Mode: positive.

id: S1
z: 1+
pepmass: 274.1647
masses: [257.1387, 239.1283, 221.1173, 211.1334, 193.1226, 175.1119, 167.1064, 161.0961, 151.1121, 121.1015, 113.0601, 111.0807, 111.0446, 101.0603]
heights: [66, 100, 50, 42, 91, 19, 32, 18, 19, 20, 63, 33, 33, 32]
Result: Ion formula C13H24NO5+; adduct and structure open. (p = 1.00). Retention 4.8 min.
Fragment ions: 101.0603 C5H9O2+; 111.0446 C6H7O2+; 111.0807 C7H11O+; 113.0601 C6H9O2+; 121.1015 C9H13+; 151.1121 C10H15O+; 161.0961 C11H13O+; 167.1064 C10H15O2+; 175.1119 C12H15O+ loss of CH9NO4; 193.1226 C12H17O2+ loss of CH7NO3; 211.1334 C12H19O3+ loss of CH5NO2; 221.1173 C13H17O3+ loss of 2 H2O + NH3; 239.1283 C13H19O4+ loss of H2O + NH3; 257.1387 C13H21O5+ loss of NH3

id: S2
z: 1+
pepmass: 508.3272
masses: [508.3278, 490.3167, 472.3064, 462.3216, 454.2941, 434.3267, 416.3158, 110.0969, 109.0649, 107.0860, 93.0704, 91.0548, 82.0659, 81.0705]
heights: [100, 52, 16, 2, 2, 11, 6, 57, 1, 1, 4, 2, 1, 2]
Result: Ion formula C28H46NO7+; adduct and structure open. (p = 1.00). Retention 4.8 min.
Fragment ions: 93.0704 C7H9+; 110.0969 C7H12N+; 416.3158 C26H42NO3+ loss of C2H4O4; 434.3267 C26H44NO4+ loss of C2H2O3; 472.3064 C28H42NO5+ loss of 2 H2O; 490.3167 C28H44NO6+ loss of H2O; 508.3278 C28H46NO7+ (precursor)

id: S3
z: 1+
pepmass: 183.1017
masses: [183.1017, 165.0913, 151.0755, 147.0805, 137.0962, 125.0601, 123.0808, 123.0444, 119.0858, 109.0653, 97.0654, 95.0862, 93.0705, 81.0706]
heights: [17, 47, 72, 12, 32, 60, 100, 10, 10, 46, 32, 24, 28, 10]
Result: Ion formula C10H15O3+; adduct and structure open. (p = 0.98). Retention 4.8 min.
Fragment ions: 81.0706 C6H9+; 93.0705 C7H9+ loss of C3H6O3; 95.0862 C7H11+ loss of C3H4O3; 97.0654 C6H9O+ loss of C4H6O2; 109.0653 C7H9O+ loss of C3H6O2; 119.0858 C9H11+ loss of CH2O2 + H2O; 123.0444 C7H7O2+ loss of C3H8O; 123.0808 C8H11O+ loss of C2H4O2; 125.0601 C7H9O2+ loss of C3H6O; 137.0962 C9H13O+ loss of CH2O2; 147.0805 C10H11O+ loss of 2 H2O; 151.0755 C9H11O2+ loss of CH4O; 165.0913 C10H13O2+ loss of H2O; 183.1017 C10H15O3+ (precursor)

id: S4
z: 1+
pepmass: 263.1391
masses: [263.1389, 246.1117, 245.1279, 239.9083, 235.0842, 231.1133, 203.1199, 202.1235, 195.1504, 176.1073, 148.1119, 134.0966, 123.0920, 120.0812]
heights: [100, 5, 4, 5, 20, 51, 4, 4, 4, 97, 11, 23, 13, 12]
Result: Ion formula C14H19N2O3+; adduct and structure open. (p = 0.99). Retention 4.9 min.
Fragment ions: 120.0812 C8H10N+; 123.0920 C7H11N2+; 134.0966 C9H12N+; 148.1119 C10H14N+; 176.1073 C11H14NO+ loss of C3H5NO2; 231.1133 C13H15N2O2+ loss of CH4O; 263.1389 C14H19N2O3+ (precursor)

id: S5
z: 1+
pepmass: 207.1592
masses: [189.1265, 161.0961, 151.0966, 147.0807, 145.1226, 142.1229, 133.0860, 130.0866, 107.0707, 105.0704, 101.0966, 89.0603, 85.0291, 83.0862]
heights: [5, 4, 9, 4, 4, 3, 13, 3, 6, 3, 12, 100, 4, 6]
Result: C10H22O4, seen as [M+H]+; assigned to Triethylene glycol monobutyl ether, CCCCOCCOCCOCCO. Class: Organooxygen compounds. (p = 0.95). Retention 5.0 min.
Fragment ions: 83.0862 C6H11+; 85.0291 C4H5O2+; 89.0603 C4H9O2+ from *CCOCCO; 101.0966 C6H13O+ from *CCOCCCC; 107.0707 C4H11O3+ from *OCCOCCO; 133.0860 C6H13O3+ from *CCOCCOCCO; 151.0966 C6H15O4+ from *OCCOCCOCCO
Structure candidates for C10H22O4 [M+H]+, most likely first: Triethylene glycol monobutyl ether, CCCCOCCOCCOCCO (0.95); none of these (0.05)

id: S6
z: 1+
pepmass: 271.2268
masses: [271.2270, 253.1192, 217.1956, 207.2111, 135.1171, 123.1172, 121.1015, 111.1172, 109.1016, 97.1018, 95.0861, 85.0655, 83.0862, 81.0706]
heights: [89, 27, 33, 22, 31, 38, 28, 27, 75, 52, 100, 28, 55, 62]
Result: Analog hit: 12-Hydroxy lauric acid | O=C(O)CCCCCCCCCCCO | [M+H]+ | delta +54.0470 | +C4H6. Formula C16H30O3, [M+H]+. The formula is firmer than the structure. Retention 5.0 min.
Fragment ions: 81.0706 C6H9+; 83.0862 C6H11+; 85.0655 C5H9O+; 95.0861 C7H11+; 97.1018 C7H13+; 109.1016 C8H13+; 111.1172 C8H15+; 121.1015 C9H13+; 123.1172 C9H15+; 135.1171 C10H15+; 217.1956 C16H25+ loss of 3 H2O; 271.2270 C16H31O3+ (precursor)

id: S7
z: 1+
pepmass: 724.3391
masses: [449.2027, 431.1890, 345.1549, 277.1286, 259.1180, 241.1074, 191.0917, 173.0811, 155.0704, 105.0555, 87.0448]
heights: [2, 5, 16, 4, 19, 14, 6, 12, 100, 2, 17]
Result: Likely formula C32H50O17 ([M+NH4]+, ion C32H54NO17+). Class: Carboxylic acids and derivatives. (p = 1.00). Retention 5.1 min.
Fragment ions: 87.0448 C4H7O2+; 155.0704 C8H11O3+; 173.0811 C8H13O4+; 191.0917 C8H15O5+; 241.1074 C12H17O5+; 259.1180 C12H19O6+; 345.1549 C16H25O8+
Structure candidates for C32H50O17 [M+NH4]+, most likely first: CC(O)CC(=O)OC(C)CC(=O)OC(C)CC(=O)OC(C)CC(=O)OC(C)CC(=O)OC(C)CC(=O)OC(C)CC(=O)OC(C)CC(=O)O (in silico) (0.24); none of these (0.76)

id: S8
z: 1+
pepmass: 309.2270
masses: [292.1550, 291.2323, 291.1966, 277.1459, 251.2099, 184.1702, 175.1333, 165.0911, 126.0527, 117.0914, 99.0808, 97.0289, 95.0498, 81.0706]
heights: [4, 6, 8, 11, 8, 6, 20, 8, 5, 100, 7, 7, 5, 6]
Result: Likely formula C15H32O6 ([M+H]+, ion C15H33O6+). Class: Organooxygen compounds. (p = 0.94). Retention 5.2 min.
Fragment ions: 81.0706 C6H9+; 95.0498 C6H7O+; 97.0289 C5H5O2+; 99.0808 C6H11O+; 117.0914 C6H13O2+; 165.0911 C10H13O2+; 175.1333 C9H19O3+
Structure candidates for C15H32O6 [M+H]+, most likely first: OCCCOCCCOCCCOCCCOCCCO (0.09); PPG (5), CC(O)COC(C)COC(C)COC(C)COC(C)CO (0.05); none of these (0.86)

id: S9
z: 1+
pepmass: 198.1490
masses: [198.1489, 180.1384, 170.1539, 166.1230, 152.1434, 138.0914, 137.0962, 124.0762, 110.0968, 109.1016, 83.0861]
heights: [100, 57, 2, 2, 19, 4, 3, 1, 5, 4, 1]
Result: Ion formula C11H20NO2+; adduct and structure open. (p = 1.00). Retention 5.2 min.
Fragment ions: 109.1016 C8H13+ loss of C3H7NO2; 110.0968 C7H12N+ loss of C4H8O2; 137.0962 C9H13O+ loss of C2H7NO; 138.0914 C8H12NO+ loss of C3H8O; 152.1434 C10H18N+ loss of CH2O2; 180.1384 C11H18NO+ loss of H2O; 198.1489 C11H20NO2+ (precursor)

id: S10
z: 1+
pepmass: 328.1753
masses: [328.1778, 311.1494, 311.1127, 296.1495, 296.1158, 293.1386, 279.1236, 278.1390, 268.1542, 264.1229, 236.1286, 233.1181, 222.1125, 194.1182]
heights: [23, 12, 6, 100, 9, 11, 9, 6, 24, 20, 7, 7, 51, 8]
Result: Ion formula C16H26NO6+; adduct and structure open. (p = 1.00). Retention 5.2 min.
Fragment ions: 194.1182 C11H16NO2+; 222.1125 C12H16NO3+; 233.1181 C14H17O3+ loss of C2H9NO3; 236.1286 C13H18NO3+ loss of C3H8O3; 264.1229 C14H18NO4+ loss of C2H8O2; 268.1542 C14H22NO4+ loss of C2H4O2; 278.1390 C15H20NO4+ loss of CH6O2; 279.1236 C15H19O5+ loss of CH7NO; 293.1386 C16H21O5+ loss of H2O + NH3; 296.1495 C15H22NO5+ loss of CH4O; 311.1494 C16H23O6+ loss of NH3; 328.1778 C16H26NO6+ (precursor)

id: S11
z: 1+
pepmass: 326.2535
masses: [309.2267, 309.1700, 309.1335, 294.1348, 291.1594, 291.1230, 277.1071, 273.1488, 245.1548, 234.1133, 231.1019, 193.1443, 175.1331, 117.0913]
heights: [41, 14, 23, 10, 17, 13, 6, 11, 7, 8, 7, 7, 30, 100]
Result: Likely formula C15H32O6 ([M+NH4]+, ion C15H36NO6+). Class: Organooxygen compounds. (p = 0.96). Retention 5.2 min.
Fragment ions: 117.0913 C6H13O2+; 175.1331 C9H19O3+; 193.1443 C9H21O4+

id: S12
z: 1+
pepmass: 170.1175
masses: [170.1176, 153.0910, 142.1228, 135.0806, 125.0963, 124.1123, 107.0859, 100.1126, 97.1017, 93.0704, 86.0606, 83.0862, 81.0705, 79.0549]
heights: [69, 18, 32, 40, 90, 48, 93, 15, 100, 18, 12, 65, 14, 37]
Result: Ion formula C9H16NO2+; adduct and structure open. May be an in-source fragment. (p = 1.00). Retention 5.3 min.
Fragment ions: 79.0549 C6H7+ loss of C3H9NO2; 81.0705 C6H9+ loss of C3H7NO2; 83.0862 C6H11+ loss of C3H5NO2; 86.0606 C4H8NO+ loss of C5H8O; 93.0704 C7H9+ loss of C2H7NO2; 97.1017 C7H13+ loss of C2H3NO2; 100.1126 C6H14N+ loss of C3H2O2; 107.0859 C8H11+ loss of CH5NO2; 124.1123 C8H14N+ loss of CH2O2; 125.0963 C8H13O+ loss of CH3NO; 135.0806 C9H11O+ loss of H2O + NH3; 142.1228 C8H16NO+ loss of CO; 153.0910 C9H13O2+ loss of NH3; 170.1176 C9H16NO2+ (precursor)

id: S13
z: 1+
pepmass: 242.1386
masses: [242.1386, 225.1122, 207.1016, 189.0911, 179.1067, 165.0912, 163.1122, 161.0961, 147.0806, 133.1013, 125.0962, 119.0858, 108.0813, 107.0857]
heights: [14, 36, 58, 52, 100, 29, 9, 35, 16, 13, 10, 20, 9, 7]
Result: Ion formula C12H20NO4+; adduct and structure open. (p = 1.00). Retention 5.3 min.
Fragment ions: 107.0857 C8H11+; 119.0858 C9H11+; 125.0962 C8H13O+; 133.1013 C10H13+; 147.0806 C10H11O+ loss of C2H9NO3; 161.0961 C11H13O+ loss of CH7NO3; 163.1122 C11H15O+ loss of CH5NO3; 165.0912 C10H13O2+ loss of C2H7NO2; 179.1067 C11H15O2+ loss of CH5NO2; 189.0911 C12H13O2+ loss of 2 H2O + NH3; 207.1016 C12H15O3+ loss of H2O + NH3; 225.1122 C12H17O4+ loss of NH3; 242.1386 C12H20NO4+ (precursor)

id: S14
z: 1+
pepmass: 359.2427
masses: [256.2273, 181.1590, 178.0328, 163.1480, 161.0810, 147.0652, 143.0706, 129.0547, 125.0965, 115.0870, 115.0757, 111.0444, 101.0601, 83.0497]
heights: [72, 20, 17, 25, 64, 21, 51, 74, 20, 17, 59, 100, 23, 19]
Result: Likely formula C19H34O6 ([M+H]+, ion C19H35O6+). Class: Fatty Acyls. (p = 0.93). Retention 5.3 min.
Fragment ions: 83.0497 C5H7O+; 101.0601 C5H9O2+; 111.0444 C6H7O2+; 115.0757 C6H11O2+; 125.0965 C8H13O+; 129.0547 C6H9O3+; 143.0706 C7H11O3+; 147.0652 C6H11O4+; 161.0810 C7H13O4+; 163.1480 C12H19+; 181.1590 C12H21O+

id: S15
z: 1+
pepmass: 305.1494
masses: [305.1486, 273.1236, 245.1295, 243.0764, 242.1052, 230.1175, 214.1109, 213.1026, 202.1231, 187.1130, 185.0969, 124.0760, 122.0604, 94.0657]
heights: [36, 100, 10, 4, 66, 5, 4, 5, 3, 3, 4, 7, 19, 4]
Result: Best ion formula, uncertain: C16H21N2O4+. (p = 0.66). Retention 5.3 min.
Fragment ions: 122.0604 C7H8NO+; 124.0760 C7H10NO+; 213.1026 C13H13N2O+ loss of C3H8O3; 230.1175 C14H16NO2+ loss of C2H5NO2; 242.1052 C14H14N2O2+•; 243.0764 C13H11N2O3+ loss of C3H10O; 245.1295 C14H17N2O2+ loss of C2H4O2; 273.1236 C15H17N2O3+ loss of CH4O; 305.1486 C16H21N2O4+ (precursor)

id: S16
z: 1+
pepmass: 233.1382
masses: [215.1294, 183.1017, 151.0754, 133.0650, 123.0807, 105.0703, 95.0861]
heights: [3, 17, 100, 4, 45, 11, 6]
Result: Likely formula C11H20O5 ([M+H]+, ion C11H21O5+). (p = 0.98). Retention 5.3 min.
Fragment ions: 95.0861 C7H11+; 105.0703 C8H9+; 123.0807 C8H11O+; 151.0754 C9H11O2+ loss of C2H10O3; 183.1017 C10H15O3+ loss of CH6O2

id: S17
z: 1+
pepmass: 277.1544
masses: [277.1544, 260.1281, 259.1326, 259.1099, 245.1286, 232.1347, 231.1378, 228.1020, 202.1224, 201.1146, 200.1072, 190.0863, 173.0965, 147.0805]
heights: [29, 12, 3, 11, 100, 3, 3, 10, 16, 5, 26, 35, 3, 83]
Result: Ion formula C15H21N2O3+; adduct and structure open. (p = 0.92). Retention 5.4 min.
Fragment ions: 147.0805 C10H11O+; 190.0863 C11H12NO2+ loss of C4H9NO; 200.1072 C13H14NO+ loss of C2H7NO2; 202.1224 C13H16NO+ loss of C2H5NO2; 228.1020 C14H14NO2+ loss of CH7NO; 245.1286 C14H17N2O2+ loss of CH4O; 260.1281 C15H18NO3+ loss of NH3; 277.1544 C15H21N2O3+ (precursor)

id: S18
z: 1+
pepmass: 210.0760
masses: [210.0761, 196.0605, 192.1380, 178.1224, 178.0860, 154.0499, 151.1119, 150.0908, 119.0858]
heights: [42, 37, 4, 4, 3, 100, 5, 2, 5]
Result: Ion formula C10H12NO4+; adduct and structure open. (p = 1.00). Retention 5.4 min.
Fragment ions: 119.0858 C9H11+ loss of CHNO4; 154.0499 C7H8NO3+ loss of C3H4O; 196.0605 C9H10NO4+ loss of CH2; 210.0761 C10H12NO4+ (precursor)

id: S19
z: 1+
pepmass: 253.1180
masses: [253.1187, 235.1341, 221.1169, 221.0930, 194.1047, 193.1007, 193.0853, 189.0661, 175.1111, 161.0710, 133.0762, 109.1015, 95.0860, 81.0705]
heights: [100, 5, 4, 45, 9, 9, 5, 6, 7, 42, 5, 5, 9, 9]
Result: Likely formula C12H16N2O4 ([M+H]+, ion C12H17N2O4+). (p = 0.92). Retention 5.4 min.
Fragment ions: 81.0705 C6H9+; 95.0860 C7H11+; 109.1015 C8H13+; 133.0762 C8H9N2+; 161.0710 C9H9N2O+ loss of C3H8O3; 189.0661 C10H9N2O2+ loss of C2H8O2; 194.1047 C10H14N2O2+•; 221.0930 C11H13N2O3+ loss of CH4O; 253.1187 C12H17N2O4+ (precursor)

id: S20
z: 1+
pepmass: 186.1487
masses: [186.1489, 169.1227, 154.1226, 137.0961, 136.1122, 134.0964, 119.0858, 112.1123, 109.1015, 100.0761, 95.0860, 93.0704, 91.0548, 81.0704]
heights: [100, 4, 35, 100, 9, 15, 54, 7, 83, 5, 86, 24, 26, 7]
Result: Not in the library, but it fragments like gabapentin (NCC1(CC(=O)O)CCCCC1) offset by +14.0157 = +CH2. Likely C10H19NO2, observed as [M+H]+. Treat the relationship as a lead only. Retention 5.4 min.
Fragment ions: 81.0704 C6H9+; 91.0548 C7H7+ loss of C3H13NO2; 93.0704 C7H9+ loss of C3H11NO2; 95.0860 C7H11+ loss of C3H9NO2; 109.1015 C8H13+ loss of C2H7NO2; 112.1123 C7H14N+ loss of C3H6O2; 119.0858 C9H11+ loss of CH9NO2; 136.1122 C9H14N+ loss of CH6O2; 137.0961 C9H13O+ loss of CH7NO; 154.1226 C9H16NO+ loss of CH4O; 186.1489 C10H20NO2+ (precursor)

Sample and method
MS platform: Q Exactive
Sample metadata: run type: pooled QC; method: basic mobile phase
Study: 2D-DOM I
Accession: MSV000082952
